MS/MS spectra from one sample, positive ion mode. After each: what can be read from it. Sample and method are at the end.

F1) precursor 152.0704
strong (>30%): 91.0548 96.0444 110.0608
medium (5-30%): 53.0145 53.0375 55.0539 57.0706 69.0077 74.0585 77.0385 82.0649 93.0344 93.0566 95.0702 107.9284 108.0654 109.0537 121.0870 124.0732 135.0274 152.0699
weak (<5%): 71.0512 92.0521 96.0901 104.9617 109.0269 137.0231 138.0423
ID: C8H10NO2+; most likely C8H9NO2 as [M+H]+. No structure assigned. Confidence 0.97.
Fragment ions: 55.0539: C4H7+ loss of C4H3NO2; 77.0385: C6H5+ loss of C2H5NO2; 82.0649: C5H8N+ loss of C3H2O2; 91.0548: C7H7+ loss of CH3NO2; 93.0566: C6H7N+•; 96.0444: C5H6NO+ loss of C3H4O; 110.0608: C6H8NO+ loss of C2H2O; 152.0699: C8H10NO2+ (precursor)

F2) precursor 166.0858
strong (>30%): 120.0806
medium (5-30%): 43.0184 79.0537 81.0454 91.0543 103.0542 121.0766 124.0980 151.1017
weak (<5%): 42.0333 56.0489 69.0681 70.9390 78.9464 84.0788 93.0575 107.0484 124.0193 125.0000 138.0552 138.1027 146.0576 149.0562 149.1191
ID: Best structure, with high confidence: Phenylalanine, NC(Cc1ccccc1)C(=O)O (C9H11NO2, [M+H]+). Confidence 0.90.
Possible structures for C9H11NO2 [M+H]+ (probability): 0.90 Phenylalanine, NC(Cc1ccccc1)C(=O)O; 0.10 not listed
Fragment ions: 43.0184: C2H3O+; 79.0537: C6H7+ from *c1ccccc1; 91.0543: C7H7+ benzyl/tropylium; 103.0542: C8H7+ loss of CH5NO2; 107.0484: C7H7O+ loss of C2H5NO; 120.0806: C8H10N+ phenylalanine immonium

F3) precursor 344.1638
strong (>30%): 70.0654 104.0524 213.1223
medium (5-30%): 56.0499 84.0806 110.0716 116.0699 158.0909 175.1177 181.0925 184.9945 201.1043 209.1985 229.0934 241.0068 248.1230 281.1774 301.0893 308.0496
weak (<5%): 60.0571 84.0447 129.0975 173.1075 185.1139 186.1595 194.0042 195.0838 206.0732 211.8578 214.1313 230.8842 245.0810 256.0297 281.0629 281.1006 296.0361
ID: C15H26N3O4S+; most likely C15H25N3O4S as [M+H]+. No structure assigned. Confidence 0.90.
Possible structures for C15H25N3O4S [M+H]+ (probability): 0.48 Met-Pro-Pro, CSCCC(N)C(=O)N1CCCC1C(=O)N1CCCC1C(=O)O; 0.52 not listed
Fragment ions: 56.0499: C3H6N+; 70.0654: C4H8N+; 84.0806: C5H10N+; 104.0524: C4H10NS+; 110.0716: C5H8N3+; 116.0699: C5H10NO2+; 213.1223: C10H17N2O3+

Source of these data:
Sample origin: Homo sapiens
Instrument: 6545 Q-TOF LC/MS
Study: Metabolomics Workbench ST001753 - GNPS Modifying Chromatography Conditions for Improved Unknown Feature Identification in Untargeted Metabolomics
